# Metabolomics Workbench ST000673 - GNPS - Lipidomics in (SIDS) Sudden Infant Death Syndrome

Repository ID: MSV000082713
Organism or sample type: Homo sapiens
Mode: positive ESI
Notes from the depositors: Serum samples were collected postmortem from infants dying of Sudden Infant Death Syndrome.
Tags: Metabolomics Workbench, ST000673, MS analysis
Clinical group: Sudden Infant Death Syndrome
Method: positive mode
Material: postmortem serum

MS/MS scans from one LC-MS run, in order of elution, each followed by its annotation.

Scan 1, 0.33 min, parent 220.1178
{"mzs": [72.046, 90.056, 98.025, 116.034, 124.076, 142.087, 184.097, 185.081, 202.108, 220.118], "intensities": [5, 20, 5, 4, 10, 5, 19, 6, 32, 100], "ion": ["", "", "", "C4H6NO3+ (loss of C5H12O2)", "C7H10NO+ (loss of C2H8O4)", "C7H12NO2+ (loss of C2H6O3)", "C9H14NO3+ (loss of 2 H2O)", "C9H13O4+ (loss of H2O + NH3)", "C9H16NO4+ (loss of H2O)", "precursor"]}
Composition C9H18NO5+; not identified further. Class: Organooxygen compounds.

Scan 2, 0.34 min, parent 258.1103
{"mzs": [60.084, 71.075, 86.098, 98.986, 104.108, 125.000, 166.063, 184.073, 240.101, 258.110], "intensities": [8, 4, 19, 8, 82, 51, 14, 25, 2, 100], "ion": ["", "", "", "", "C5H14NO+ choline", "C2H6O4P+ (loss of C6H15NO2)", "C5H13NO3P+ (*P(=O)([O-])OCC[N+](C)(C)C)", "C5H15NO4P+ phosphocholine head group", "", "precursor"]}
Neutral formula C8H20NO6P ([M+H]+); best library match Glycero-3-phosphocholine, SMILES C[N+](C)(C)CCOP(=O)([O-])OCC(O)CO. Class: Lipids and lipid-like molecules / Glycerophospholipids.

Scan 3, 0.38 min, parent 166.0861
{"mzs": [77.040, 79.055, 91.055, 93.070, 103.055, 107.049, 120.081, 131.049, 149.060, 166.086], "intensities": [11, 3, 4, 3, 24, 1, 100, 2, 2, 22], "ion": ["C6H5+ (loss of C3H7NO2)", "C6H7+ (loss of C3H5NO2)", "C7H7+ (loss of C2H5NO2)", "C7H9+ (loss of C2H3NO2)", "C8H7+ (loss of CH5NO2)", "C7H7O+ (loss of C2H5NO)", "C8H10N+ (loss of CH2O2)", "", "", "precursor"]}
Level 2: Phenylalanine | C9H11NO2 | [M+H]+ | NC(Cc1ccccc1)C(=O)O. (Organic acids and derivatives > Carboxylic acids and derivatives)

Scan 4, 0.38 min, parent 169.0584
{"mzs": [70.044, 79.056, 86.912, 124.039, 124.071, 134.058, 151.047, 152.033, 152.071, 169.058], "intensities": [2, 1, 2, 10, 2, 11, 76, 60, 7, 100], "ion": ["", "", "", "", "", "", "C5H8N2NaO2+ (loss of H2O)", "C5H7NNaO3+ (loss of NH3)", "", "precursor"]}
C5H10N2O3, seen as [M+Na]+; assigned to Glutamine, NC(=O)CCC(N)C(=O)O. Class: Carboxylic acids and derivatives.
Structure candidates for C5H10N2O3 [M+Na]+, most likely first: 92% Glutamine, NC(=O)CCC(N)C(=O)O; 8% none of these

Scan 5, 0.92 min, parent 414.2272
{"mzs": [107.086, 119.086, 133.065, 135.080, 207.102, 217.124, 247.134, 263.129, 397.200, 414.230], "intensities": [6, 81, 7, 20, 6, 5, 5, 23, 100, 36], "ion": ["C8H11+", "C9H11+", "C9H9O+", "C9H11O+", "C12H15O3+", "", "C15H19O3+ (loss of C9H13NO2)", "C15H19O4+ (loss of C9H13NO)", "C24H29O5+ (loss of NH3)", "precursor"]}
Composition C24H32NO5+; not identified further.

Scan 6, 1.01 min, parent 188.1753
{"mzs": [72.048, 72.083, 100.076, 112.115, 117.103, 153.090, 171.102, 171.149, 171.194, 188.175], "intensities": [4, 41, 43, 2, 7, 2, 2, 35, 2, 100], "ion": ["", "", "C5H10NO+ (*CCCNC(C)=O)", "", "C5H13N2O+ (*NCCCNC(C)=O)", "", "", "C9H19N2O+ (loss of NH3)", "", "precursor"]}
Putatively N1-Acetylspermidine (C9H21N3O, [M+H]+): CC(=O)NCCCNCCCCN. (Carboximidic acids and derivatives)

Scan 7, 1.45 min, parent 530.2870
{"mzs": [100.112, 103.038, 119.086, 203.180, 269.230, 330.278, 389.269, 470.139, 485.308, 530.288], "intensities": [2, 2, 3, 4, 6, 3, 72, 2, 2, 100], "ion": ["", "", "", "C15H23+", "", "C22H36NO+", "C24H37O4+ (loss of C2H8NO4P)", "", "", "precursor"]}
Composition C26H45NO8P+; not identified further. Class: Glycerophospholipids.

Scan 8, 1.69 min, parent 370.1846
{"mzs": [148.086, 148.093, 149.097, 152.013, 164.016, 203.144, 219.174, 258.056, 353.264, 370.185], "intensities": [6, 7, 12, 4, 4, 11, 100, 7, 5, 60], "ion": ["", "", "C10H13O+", "", "C8H6NOS+", "C14H19O+ (loss of C8H9NOS)", "C15H23O+ (loss of C7H5NOS)", "", "", "precursor"]}
Composition C22H28NO2S+; not identified further. Class: Benzothiazoles.

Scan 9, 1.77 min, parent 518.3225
{"mzs": [86.099, 104.108, 146.981, 313.272, 327.232, 415.218, 459.248, 501.332, 516.673, 518.321], "intensities": [1, 4, 2, 3, 1, 1, 41, 2, 1, 100], "ion": ["", "C5H14NO+", "C2H5NaO4P+", "C19H37O3+", "", "", "C21H41NaO7P+ (loss of C3H9N)", "", "", "precursor"]}
Tentative: LPC 16:0 (C24H50NO7P, [M+Na]+). (lysophosphatidylcholine)

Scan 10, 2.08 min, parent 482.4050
{"mzs": [89.061, 104.108, 133.086, 177.112, 184.072, 195.122, 239.148, 283.175, 465.378, 482.403], "intensities": [8, 3, 12, 7, 1, 2, 2, 64, 21, 100], "ion": ["", "", "", "", "", "", "", "C12H27O7+ (loss of C13H29N)", "C25H53O7+ (loss of NH3)", "precursor"]}
C25H56NO7+; most likely C25H52O7 as [M+NH4]+. No structure assigned. Class: Organooxygen compounds.
Structure candidates for C25H52O7 [M+NH4]+, most likely first: 22% CCCCCCCCCCCCCOCCOCCOCCOCCOCCOCCO; 10% CCCCCCCCCCCC(C)OCCOCCOCCOCCOCCOCCO (in silico); 68% none of these

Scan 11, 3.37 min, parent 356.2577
{"mzs": [57.073, 88.113, 121.066, 227.107, 267.137, 281.153, 283.170, 339.232, 339.326, 356.260], "intensities": [7, 9, 14, 21, 13, 61, 100, 50, 10, 32], "ion": ["", "C5H14N+", "", "C15H15O2+ (loss of C8H19N)", "", "", "C19H23O2+ (loss of C4H11N)", "C23H31O2+ (loss of NH3)", "", "precursor"]}
Composition C23H34NO2+; not identified further.

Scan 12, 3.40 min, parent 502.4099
{"mzs": [125.097, 171.100, 211.130, 229.143, 239.238, 297.278, 467.373, 485.382, 502.409], "intensities": [1, 2, 1, 35, 2, 100, 13, 7, 36], "ion": ["", "", "", "C12H21O4+", "", "C19H37O2+", "C28H51O5+ (loss of H2O + NH3)", "C28H53O6+ (loss of NH3)", "precursor"]}
Formula only (level 4): C28H52O6, [M+NH4]+.
